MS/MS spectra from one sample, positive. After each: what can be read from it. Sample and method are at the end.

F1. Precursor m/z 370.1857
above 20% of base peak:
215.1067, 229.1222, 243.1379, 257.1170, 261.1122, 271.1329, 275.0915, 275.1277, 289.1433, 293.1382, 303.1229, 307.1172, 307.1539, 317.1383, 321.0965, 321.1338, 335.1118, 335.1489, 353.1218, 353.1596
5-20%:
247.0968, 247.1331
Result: C18H28NO7+; most likely C18H24O7 as [M+NH4]+. No structure assigned. tR 5.6 min.
Peaks:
  353.1596 C18H25O7+ (loss of NH3)
  335.1489 C18H23O6+ (loss of H2O + NH3)
  321.1338 C17H21O6+ (loss of CH7NO)
  317.1383 C18H21O5+ (loss of 2 H2O + NH3)
  307.1539 C17H23O5+ (loss of CH5NO2)
  307.1172 C16H19O6+ (loss of C2H9NO)
  303.1229 C17H19O5+ (loss of CH9NO2)
  293.1382 C16H21O5+ (loss of C2H7NO2)
  289.1433 C17H21O4+ (loss of CH7NO3)
  275.1277 C16H19O4+ (loss of C2H9NO3)
  275.0915 C15H15O5+ (loss of C3H13NO2)
  271.1329 C17H19O3+ (loss of CH9NO4)
  261.1122 C15H17O4+
  257.1170 C16H17O3+
  247.1331 C15H19O3+
  243.1379 C16H19O2+
  229.1222 C15H17O2+

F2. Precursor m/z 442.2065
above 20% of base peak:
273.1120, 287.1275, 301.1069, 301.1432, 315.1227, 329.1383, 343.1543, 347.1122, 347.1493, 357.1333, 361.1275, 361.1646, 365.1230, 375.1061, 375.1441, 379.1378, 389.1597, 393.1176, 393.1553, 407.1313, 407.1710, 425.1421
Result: C21H32NO9+; most likely C21H28O9 as [M+NH4]+. No structure assigned. tR 5.6 min.
Peaks:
  407.1710 C21H27O8+ (loss of H2O + NH3)
  393.1553 C20H25O8+ (loss of CH7NO)
  389.1597 C21H25O7+ (loss of 2 H2O + NH3)
  379.1378 C19H23O8+ (loss of C2H9NO)
  375.1441 C20H23O7+ (loss of CH9NO2)
  365.1230 C18H21O8+ (loss of C3H11NO)
  361.1646 C20H25O6+ (loss of CH7NO3)
  361.1275 C19H21O7+ (loss of C2H11NO2)
  357.1333 C20H21O6+ (loss of CH11NO3)
  347.1493 C19H23O6+ (loss of C2H9NO3)
  347.1122 C18H19O7+ (loss of C3H13NO2)
  343.1543 C20H23O5+ (loss of CH9NO4)
  329.1383 C19H21O5+
  315.1227 C18H19O5+
  301.1432 C18H21O4+

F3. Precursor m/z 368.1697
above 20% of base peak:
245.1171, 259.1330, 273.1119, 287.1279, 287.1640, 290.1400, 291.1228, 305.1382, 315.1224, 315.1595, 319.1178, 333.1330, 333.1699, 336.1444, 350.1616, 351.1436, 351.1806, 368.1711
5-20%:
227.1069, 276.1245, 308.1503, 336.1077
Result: Ion formula C18H26NO7+; adduct and structure open. tR 5.6 min.
Peaks:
  368.1711 precursor
  351.1436 C18H23O7+ (loss of NH3)
  350.1616 C18H24NO6+ (loss of H2O)
  336.1444 C17H22NO6+ (loss of CH4O)
  333.1330 C18H21O6+ (loss of H2O + NH3)
  319.1178 C17H19O6+ (loss of CH7NO)
  315.1224 C18H19O5+ (loss of 2 H2O + NH3)
  308.1503 C16H22NO5+ (loss of C2H4O2)
  305.1382 C17H21O5+ (loss of CH5NO2)
  291.1228 C16H19O5+ (loss of C2H7NO2)
  290.1400 C16H20NO4+ (loss of C2H6O3)
  287.1279 C17H19O4+ (loss of CH7NO3)
  276.1245 C15H18NO4+ (loss of C3H8O3)
  273.1119 C16H17O4+ (loss of C2H9NO3)
  259.1330 C16H19O3+
  245.1171 C15H17O3+
  227.1069 C15H15O2+

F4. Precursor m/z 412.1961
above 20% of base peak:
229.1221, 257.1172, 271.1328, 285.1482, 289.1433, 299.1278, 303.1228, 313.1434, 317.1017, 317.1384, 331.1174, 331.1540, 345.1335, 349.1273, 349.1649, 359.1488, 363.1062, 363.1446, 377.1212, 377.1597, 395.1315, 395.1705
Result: C20H30NO8+; most likely C20H26O8 as [M+NH4]+. No structure assigned. tR 5.6 min.
Peaks:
  395.1705 C20H27O8+ (loss of NH3)
  377.1597 C20H25O7+ (loss of H2O + NH3)
  363.1446 C19H23O7+ (loss of CH7NO)
  359.1488 C20H23O6+ (loss of 2 H2O + NH3)
  349.1649 C19H25O6+ (loss of CH5NO2)
  349.1273 C18H21O7+ (loss of C2H9NO)
  345.1335 C19H21O6+ (loss of CH9NO2)
  331.1540 C19H23O5+ (loss of CH7NO3)
  331.1174 C18H19O6+ (loss of C2H11NO2)
  317.1384 C18H21O5+ (loss of C2H9NO3)
  317.1017 C17H17O6+ (loss of C3H13NO2)
  313.1434 C19H21O4+ (loss of CH9NO4)
  303.1228 C17H19O5+
  299.1278 C18H19O4+
  289.1433 C17H21O4+
  285.1482 C18H21O3+
  271.1328 C17H19O3+
  229.1221 C15H17O2+

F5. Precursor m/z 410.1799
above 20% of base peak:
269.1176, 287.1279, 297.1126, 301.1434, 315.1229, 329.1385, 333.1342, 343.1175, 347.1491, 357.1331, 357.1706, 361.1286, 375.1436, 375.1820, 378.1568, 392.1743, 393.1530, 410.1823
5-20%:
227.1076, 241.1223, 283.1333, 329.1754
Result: Ion formula C20H28NO8+; adduct and structure open. tR 5.7 min.
Peaks:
  410.1823 precursor
  378.1568 C19H24NO7+ (loss of CH4O)
  375.1436 C20H23O7+ (loss of H2O + NH3)
  361.1286 C19H21O7+ (loss of CH7NO)
  357.1331 C20H21O6+ (loss of 2 H2O + NH3)
  347.1491 C19H23O6+ (loss of CH5NO2)
  343.1175 C19H19O6+ (loss of CH9NO2)
  333.1342 C18H21O6+ (loss of C2H7NO2)
  329.1385 C19H21O5+ (loss of CH7NO3)
  315.1229 C18H19O5+ (loss of C2H9NO3)
  301.1434 C18H21O4+
  297.1126 C18H17O4+
  287.1279 C17H19O4+
  283.1333 C18H19O3+
  269.1176 C17H17O3+
  241.1223 C16H17O2+
  227.1076 C15H15O2+

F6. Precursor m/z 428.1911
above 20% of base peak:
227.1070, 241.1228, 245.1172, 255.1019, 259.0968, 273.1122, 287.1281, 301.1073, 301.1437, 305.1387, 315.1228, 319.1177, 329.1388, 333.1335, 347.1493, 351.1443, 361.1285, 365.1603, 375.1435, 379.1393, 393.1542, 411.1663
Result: C20H30NO9+; most likely C20H26O9 as [M+NH4]+. No structure assigned. tR 5.9 min.
Peaks:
  411.1663 C20H27O9+ (loss of NH3)
  393.1542 C20H25O8+ (loss of H2O + NH3)
  379.1393 C19H23O8+ (loss of CH7NO)
  375.1435 C20H23O7+ (loss of 2 H2O + NH3)
  365.1603 C19H25O7+ (loss of CH5NO2)
  361.1285 C19H21O7+ (loss of CH9NO2)
  351.1443 C18H23O7+ (loss of C2H7NO2)
  347.1493 C19H23O6+ (loss of CH7NO3)
  333.1335 C18H21O6+ (loss of C2H9NO3)
  329.1388 C19H21O5+ (loss of CH9NO4)
  319.1177 C17H19O6+
  315.1228 C18H19O5+
  305.1387 C17H21O5+
  301.1437 C18H21O4+
  301.1073 C17H17O5+
  287.1281 C17H19O4+
  245.1172 C15H17O3+
  227.1070 C15H15O2+

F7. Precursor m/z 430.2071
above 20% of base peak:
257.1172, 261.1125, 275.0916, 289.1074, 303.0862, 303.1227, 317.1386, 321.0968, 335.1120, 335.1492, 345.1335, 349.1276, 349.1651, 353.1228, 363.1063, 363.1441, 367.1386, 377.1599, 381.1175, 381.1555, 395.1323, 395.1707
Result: C20H32NO9+; most likely C20H28O9 as [M+NH4]+. No structure assigned. tR 6.0 min.
Peaks:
  395.1707 C20H27O8+ (loss of H2O + NH3)
  381.1555 C19H25O8+ (loss of CH7NO)
  377.1599 C20H25O7+ (loss of 2 H2O + NH3)
  367.1386 C18H23O8+ (loss of C2H9NO)
  363.1441 C19H23O7+ (loss of CH9NO2)
  353.1228 C17H21O8+ (loss of C3H11NO)
  349.1651 C19H25O6+ (loss of CH7NO3)
  349.1276 C18H21O7+ (loss of C2H11NO2)
  345.1335 C19H21O6+ (loss of CH11NO3)
  335.1492 C18H23O6+ (loss of C2H9NO3)
  335.1120 C17H19O7+ (loss of C3H13NO2)
  317.1386 C18H21O5+
  303.1227 C17H19O5+

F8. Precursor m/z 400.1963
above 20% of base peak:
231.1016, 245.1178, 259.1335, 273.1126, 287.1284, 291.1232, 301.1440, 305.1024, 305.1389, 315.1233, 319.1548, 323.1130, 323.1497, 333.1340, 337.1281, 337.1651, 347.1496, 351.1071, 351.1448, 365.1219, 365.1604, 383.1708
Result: C19H30NO8+; most likely C19H26O8 as [M+NH4]+. No structure assigned. tR 6.1 min.
Peaks:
  383.1708 C19H27O8+ (loss of NH3)
  365.1604 C19H25O7+ (loss of H2O + NH3)
  351.1448 C18H23O7+ (loss of CH7NO)
  347.1496 C19H23O6+ (loss of 2 H2O + NH3)
  337.1651 C18H25O6+ (loss of CH5NO2)
  337.1281 C17H21O7+ (loss of C2H9NO)
  333.1340 C18H21O6+ (loss of CH9NO2)
  323.1497 C17H23O6+ (loss of C2H7NO2)
  323.1130 C16H19O7+ (loss of C3H11NO)
  319.1548 C18H23O5+ (loss of CH7NO3)
  315.1233 C18H19O5+ (loss of CH11NO3)
  305.1389 C17H21O5+ (loss of C2H9NO3)
  305.1024 C16H17O6+ (loss of C3H13NO2)
  301.1440 C18H21O4+ (loss of CH9NO4)
  291.1232 C16H19O5+
  287.1284 C17H19O4+
  273.1126 C16H17O4+
  259.1335 C16H19O3+

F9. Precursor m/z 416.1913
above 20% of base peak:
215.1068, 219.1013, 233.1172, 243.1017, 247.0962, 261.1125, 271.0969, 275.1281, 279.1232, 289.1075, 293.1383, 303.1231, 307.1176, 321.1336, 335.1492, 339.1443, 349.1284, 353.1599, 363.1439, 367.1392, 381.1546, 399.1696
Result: C19H30NO9+; most likely C19H26O9 as [M+NH4]+. No structure assigned. tR 6.1 min.
Peaks:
  381.1546 C19H25O8+ (loss of H2O + NH3)
  367.1392 C18H23O8+ (loss of CH7NO)
  363.1439 C19H23O7+ (loss of 2 H2O + NH3)
  353.1599 C18H25O7+ (loss of CH5NO2)
  349.1284 C18H21O7+ (loss of CH9NO2)
  339.1443 C17H23O7+ (loss of C2H7NO2)
  335.1492 C18H23O6+ (loss of CH7NO3)
  321.1336 C17H21O6+ (loss of C2H9NO3)
  307.1176 C16H19O6+
  303.1231 C17H19O5+
  293.1383 C16H21O5+
  289.1075 C16H17O5+
  279.1232 C15H19O5+
  275.1281 C16H19O4+
  271.0969 C16H15O4+
  233.1172 C14H17O3+
  219.1013 C13H15O3+
  215.1068 C14H15O2+

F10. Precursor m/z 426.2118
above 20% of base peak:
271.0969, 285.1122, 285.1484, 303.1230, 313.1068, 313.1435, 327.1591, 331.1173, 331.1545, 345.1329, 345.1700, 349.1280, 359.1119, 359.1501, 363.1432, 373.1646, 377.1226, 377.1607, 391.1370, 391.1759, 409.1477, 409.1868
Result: C21H32NO8+; most likely C21H28O8 as [M+NH4]+. No structure assigned. tR 6.2 min.
Peaks:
  409.1868 C21H29O8+ (loss of NH3)
  391.1759 C21H27O7+ (loss of H2O + NH3)
  377.1607 C20H25O7+ (loss of CH7NO)
  373.1646 C21H25O6+ (loss of 2 H2O + NH3)
  363.1432 C19H23O7+ (loss of C2H9NO)
  359.1501 C20H23O6+ (loss of CH9NO2)
  349.1280 C18H21O7+ (loss of C3H11NO)
  345.1700 C20H25O5+ (loss of CH7NO3)
  345.1329 C19H21O6+ (loss of C2H11NO2)
  331.1545 C19H23O5+ (loss of C2H9NO3)
  331.1173 C18H19O6+ (loss of C3H13NO2)
  327.1591 C20H23O4+ (loss of CH9NO4)
  313.1435 C19H21O4+
  313.1068 C18H17O5+
  285.1484 C18H21O3+

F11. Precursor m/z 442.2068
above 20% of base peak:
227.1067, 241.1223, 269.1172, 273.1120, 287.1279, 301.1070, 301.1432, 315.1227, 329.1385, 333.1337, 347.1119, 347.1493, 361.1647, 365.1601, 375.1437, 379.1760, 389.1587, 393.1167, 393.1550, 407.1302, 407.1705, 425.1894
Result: C21H32NO9+; most likely C21H28O9 as [M+NH4]+. No structure assigned. tR 6.2 min.
Peaks:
  407.1705 C21H27O8+ (loss of H2O + NH3)
  393.1550 C20H25O8+ (loss of CH7NO)
  389.1587 C21H25O7+ (loss of 2 H2O + NH3)
  379.1760 C20H27O7+ (loss of CH5NO2)
  375.1437 C20H23O7+ (loss of CH9NO2)
  365.1601 C19H25O7+ (loss of C2H7NO2)
  361.1647 C20H25O6+ (loss of CH7NO3)
  347.1493 C19H23O6+ (loss of C2H9NO3)
  347.1119 C18H19O7+ (loss of C3H13NO2)
  333.1337 C18H21O6+
  329.1385 C19H21O5+
  315.1227 C18H19O5+
  301.1432 C18H21O4+
  241.1223 C16H17O2+
  227.1067 C15H15O2+

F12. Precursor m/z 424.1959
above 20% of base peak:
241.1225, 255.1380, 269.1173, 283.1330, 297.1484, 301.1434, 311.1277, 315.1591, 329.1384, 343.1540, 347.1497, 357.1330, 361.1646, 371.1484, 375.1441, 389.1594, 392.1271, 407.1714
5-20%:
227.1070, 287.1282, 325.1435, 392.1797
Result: C21H30NO8+; most likely C21H26O8 as [M+NH4]+. No structure assigned. tR 6.2 min.
Peaks:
  407.1714 C21H27O8+ (loss of NH3)
  389.1594 C21H25O7+ (loss of H2O + NH3)
  375.1441 C20H23O7+ (loss of CH7NO)
  371.1484 C21H23O6+ (loss of 2 H2O + NH3)
  361.1646 C20H25O6+ (loss of CH5NO2)
  357.1330 C20H21O6+ (loss of CH9NO2)
  347.1497 C19H23O6+ (loss of C2H7NO2)
  343.1540 C20H23O5+ (loss of CH7NO3)
  329.1384 C19H21O5+ (loss of C2H9NO3)
  325.1435 C20H21O4+ (loss of CH9NO4)
  315.1591 C19H23O4+
  311.1277 C19H19O4+
  301.1434 C18H21O4+
  297.1484 C19H21O3+
  287.1282 C17H19O4+
  283.1330 C18H19O3+
  255.1380 C17H19O2+
  241.1225 C16H17O2+
  227.1070 C15H15O2+

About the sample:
Source given for the study: environmental samples
Acquired on: Q Exactive
Material: seawater dissolved organic matter
Setting: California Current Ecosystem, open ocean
Extract: solid-phase extraction, PPL cartridge
Title: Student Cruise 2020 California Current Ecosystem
